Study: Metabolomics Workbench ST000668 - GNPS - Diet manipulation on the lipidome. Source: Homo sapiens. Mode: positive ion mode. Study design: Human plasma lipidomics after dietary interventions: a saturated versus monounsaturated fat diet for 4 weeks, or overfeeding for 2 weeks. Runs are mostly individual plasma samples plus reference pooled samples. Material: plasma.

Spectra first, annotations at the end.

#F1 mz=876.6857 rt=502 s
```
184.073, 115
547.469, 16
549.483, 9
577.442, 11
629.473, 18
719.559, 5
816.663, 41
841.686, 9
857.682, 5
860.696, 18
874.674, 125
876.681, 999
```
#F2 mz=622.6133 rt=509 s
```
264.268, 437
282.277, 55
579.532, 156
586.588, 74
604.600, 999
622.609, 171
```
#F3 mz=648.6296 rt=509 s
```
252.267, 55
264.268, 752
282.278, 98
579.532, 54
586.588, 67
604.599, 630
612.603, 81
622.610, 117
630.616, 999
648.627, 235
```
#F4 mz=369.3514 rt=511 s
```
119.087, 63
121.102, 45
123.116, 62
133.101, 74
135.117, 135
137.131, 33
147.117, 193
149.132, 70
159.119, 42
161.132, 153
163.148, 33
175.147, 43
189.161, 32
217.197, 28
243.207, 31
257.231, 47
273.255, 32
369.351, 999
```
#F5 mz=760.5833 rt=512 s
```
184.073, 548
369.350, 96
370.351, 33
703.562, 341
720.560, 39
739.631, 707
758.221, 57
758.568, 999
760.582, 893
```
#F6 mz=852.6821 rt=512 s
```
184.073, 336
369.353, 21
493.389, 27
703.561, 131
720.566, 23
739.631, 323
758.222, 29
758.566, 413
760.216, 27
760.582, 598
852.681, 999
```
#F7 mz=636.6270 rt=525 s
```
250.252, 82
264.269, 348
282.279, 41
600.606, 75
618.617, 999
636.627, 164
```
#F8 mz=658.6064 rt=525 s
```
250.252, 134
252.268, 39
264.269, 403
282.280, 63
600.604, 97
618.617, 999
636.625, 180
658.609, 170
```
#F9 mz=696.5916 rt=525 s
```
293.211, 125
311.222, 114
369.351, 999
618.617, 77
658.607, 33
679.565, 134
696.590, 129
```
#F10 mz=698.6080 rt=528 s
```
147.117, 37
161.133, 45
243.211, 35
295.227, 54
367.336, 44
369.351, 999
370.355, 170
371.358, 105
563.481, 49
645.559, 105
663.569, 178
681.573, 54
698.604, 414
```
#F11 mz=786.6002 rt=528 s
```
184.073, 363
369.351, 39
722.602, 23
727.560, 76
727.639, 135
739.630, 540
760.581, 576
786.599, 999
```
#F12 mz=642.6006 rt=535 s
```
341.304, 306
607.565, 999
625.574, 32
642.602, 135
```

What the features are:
F1 (876.6857): ether phosphatidylcholine; PC O-44:6; C52H94NO7P; [M+H]+. Only the total of carbons and double bonds is known.
F2 (622.6133): Level 3: Cer 18:1;O2/22:0 | C40H79NO3 | [M+H]+.
F3 (648.6296): Cer 18:1;O2/24:1, C42H81NO3, [M+H]+; ceramide by its class-specific fragments.
F4 (369.3514): The ion is C27H45+. May be an in-source fragment.
F5 (760.5833): phosphatidylcholine; PC 34:1; C42H82NO8P; [M+H]+.
F6 (852.6821): Level 3: PC O-42:4 | C50H94NO7P | [M+H]+.
F7 (636.6270): Fragment formulas: 618.617 C41H80NO2+, 264.269 C18H34N+, 250.252 C17H32N+. Lipid: Cer 18:1;O2/23:0 (C41H81NO3, [M+H]+).
F8 (658.6064): Ion C41H81NNaO3+, likely [M+Na]+ of C41H81NO3; structure open.
F9 (696.5916): Assigned ions: 679.565 C45H75O4+, 369.351 C27H45+, 311.222 C18H31O4+, 293.211 C18H29O3+. Ion C45H78NO4+, likely [M+NH4]+ of C45H74O4; structure open. Class: Steroids and steroid derivatives. Confidence 0.98.
F10 (698.6080): Main product ions: 663.569 C45H75O3+, 645.559 C45H73O2+, 369.351 C27H45+, 295.227 C18H31O3+. Ion C45H80NO4+, likely [M+NH4]+ of C45H76O4; structure open. Class: Steroids and steroid derivatives. Confidence 0.93.
F11 (786.6002): [M+H]+ of PC 36:2, C44H84NO8P (rule-based lipid annotation). Sum composition; the individual chains are not resolved.
F12 (642.6006): Head-group and chain ions give diacylglycerol: DG 18:0_18:0, C39H76O5, [M+NH4]+. The spectrum gives chain length, not branching or attachment site.
